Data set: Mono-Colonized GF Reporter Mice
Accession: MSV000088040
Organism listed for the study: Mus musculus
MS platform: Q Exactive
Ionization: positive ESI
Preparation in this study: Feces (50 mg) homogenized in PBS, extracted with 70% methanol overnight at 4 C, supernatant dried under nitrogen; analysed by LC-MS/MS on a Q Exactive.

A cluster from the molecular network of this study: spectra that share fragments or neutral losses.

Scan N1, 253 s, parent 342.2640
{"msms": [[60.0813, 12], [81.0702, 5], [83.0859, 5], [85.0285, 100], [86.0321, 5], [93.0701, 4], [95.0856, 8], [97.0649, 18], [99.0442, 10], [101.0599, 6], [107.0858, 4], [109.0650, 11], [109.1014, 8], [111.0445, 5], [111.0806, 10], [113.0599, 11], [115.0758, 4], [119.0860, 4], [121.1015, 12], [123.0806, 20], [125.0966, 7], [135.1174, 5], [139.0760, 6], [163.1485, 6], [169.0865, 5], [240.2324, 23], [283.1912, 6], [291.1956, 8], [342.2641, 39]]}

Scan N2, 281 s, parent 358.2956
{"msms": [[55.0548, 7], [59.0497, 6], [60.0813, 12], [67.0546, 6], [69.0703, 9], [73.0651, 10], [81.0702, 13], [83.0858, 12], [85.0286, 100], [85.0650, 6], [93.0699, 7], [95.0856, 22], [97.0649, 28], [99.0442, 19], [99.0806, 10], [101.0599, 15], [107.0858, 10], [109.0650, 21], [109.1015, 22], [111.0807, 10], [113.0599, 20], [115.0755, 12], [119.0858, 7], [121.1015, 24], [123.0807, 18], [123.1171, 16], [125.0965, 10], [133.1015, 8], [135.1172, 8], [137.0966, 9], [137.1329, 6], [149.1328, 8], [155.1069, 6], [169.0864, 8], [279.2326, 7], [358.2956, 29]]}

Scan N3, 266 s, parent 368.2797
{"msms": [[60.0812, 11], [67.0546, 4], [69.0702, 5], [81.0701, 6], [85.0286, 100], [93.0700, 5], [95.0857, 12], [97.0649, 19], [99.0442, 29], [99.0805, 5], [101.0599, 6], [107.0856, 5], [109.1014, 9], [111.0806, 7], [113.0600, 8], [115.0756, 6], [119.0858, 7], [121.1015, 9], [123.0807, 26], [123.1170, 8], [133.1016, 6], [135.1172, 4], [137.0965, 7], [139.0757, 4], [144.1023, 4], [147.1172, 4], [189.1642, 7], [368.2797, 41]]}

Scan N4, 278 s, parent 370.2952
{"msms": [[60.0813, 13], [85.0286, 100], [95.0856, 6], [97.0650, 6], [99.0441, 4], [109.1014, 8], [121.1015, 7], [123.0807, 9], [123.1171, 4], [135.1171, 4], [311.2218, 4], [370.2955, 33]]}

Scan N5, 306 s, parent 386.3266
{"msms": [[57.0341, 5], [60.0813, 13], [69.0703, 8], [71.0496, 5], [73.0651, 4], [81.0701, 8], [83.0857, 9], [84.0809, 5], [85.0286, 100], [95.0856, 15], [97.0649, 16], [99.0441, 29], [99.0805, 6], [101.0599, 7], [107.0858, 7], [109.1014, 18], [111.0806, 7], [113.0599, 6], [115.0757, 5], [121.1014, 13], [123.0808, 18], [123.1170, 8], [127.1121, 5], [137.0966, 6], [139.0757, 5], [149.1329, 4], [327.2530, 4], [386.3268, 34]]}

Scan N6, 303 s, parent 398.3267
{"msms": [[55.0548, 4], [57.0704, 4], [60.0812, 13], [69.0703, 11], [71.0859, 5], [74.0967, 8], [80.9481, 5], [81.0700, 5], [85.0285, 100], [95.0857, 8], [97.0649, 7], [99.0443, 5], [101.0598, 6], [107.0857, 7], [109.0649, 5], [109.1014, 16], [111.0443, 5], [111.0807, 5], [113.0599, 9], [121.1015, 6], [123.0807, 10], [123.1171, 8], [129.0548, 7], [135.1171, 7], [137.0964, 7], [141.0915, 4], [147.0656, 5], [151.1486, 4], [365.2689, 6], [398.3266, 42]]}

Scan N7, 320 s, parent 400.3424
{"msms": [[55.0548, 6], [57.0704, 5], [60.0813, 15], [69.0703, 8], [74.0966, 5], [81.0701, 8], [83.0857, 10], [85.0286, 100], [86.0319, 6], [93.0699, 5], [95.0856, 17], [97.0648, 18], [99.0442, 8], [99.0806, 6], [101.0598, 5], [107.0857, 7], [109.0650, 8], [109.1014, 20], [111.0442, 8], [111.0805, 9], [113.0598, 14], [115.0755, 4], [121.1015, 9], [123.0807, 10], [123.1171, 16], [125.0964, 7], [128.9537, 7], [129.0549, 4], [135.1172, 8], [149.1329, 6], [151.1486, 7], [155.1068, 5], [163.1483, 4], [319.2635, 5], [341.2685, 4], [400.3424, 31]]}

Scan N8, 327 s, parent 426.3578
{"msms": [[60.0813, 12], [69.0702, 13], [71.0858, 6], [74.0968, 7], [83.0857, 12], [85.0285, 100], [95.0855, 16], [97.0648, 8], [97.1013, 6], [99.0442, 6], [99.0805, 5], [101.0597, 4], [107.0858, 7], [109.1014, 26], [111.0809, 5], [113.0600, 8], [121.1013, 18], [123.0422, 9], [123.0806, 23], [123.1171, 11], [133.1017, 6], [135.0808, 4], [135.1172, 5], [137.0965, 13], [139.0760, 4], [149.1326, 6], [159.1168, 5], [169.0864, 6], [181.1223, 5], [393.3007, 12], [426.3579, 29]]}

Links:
N3 to N5: +18.0469, +CH6
N4 to N5: +16.0314, +CH4
N2 to N5: +28.0310, +C2H4
N5 to N7: +14.0158, +CH2
N5 to N8: +40.0312, +C3H4
N1 to N5: +44.0626, +C3H8
N5 to N6: +12.0001, +C

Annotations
N5: Level 3: CAR 15:0 | C22H43NO4 | [M+H]+.
N3: The ion is C21H38NO4+. Likely class: Fatty Acyls.
N4: CAR 14:1, C21H39NO4, [M+H]+; acylcarnitine by its class-specific fragments.
N2: [M+H]+ of CAR 13:0, C20H39NO4 (rule-based lipid annotation).
N7: Fragments: 123.1171 C9H15+, 109.1014 C8H13+, 97.0648 C6H9O+, 95.0856 C7H11+, 85.0286 C4H5O2+, 60.0813 C3H10N+. CAR 16:0, C23H45NO4, [M+H]+; acylcarnitine by its class-specific fragments. The spectrum gives chain length, not branching or attachment site.
N8: The ion is C25H48NO4+. Likely class: Fatty Acyls. Confidence 0.99.
N1: CAR 12:1, C19H35NO4, [M+H]+; acylcarnitine by its class-specific fragments. The chain is known only by its carbons and double bonds.
N6: The ion is C23H44NO4+. Likely class: Fatty Acyls.
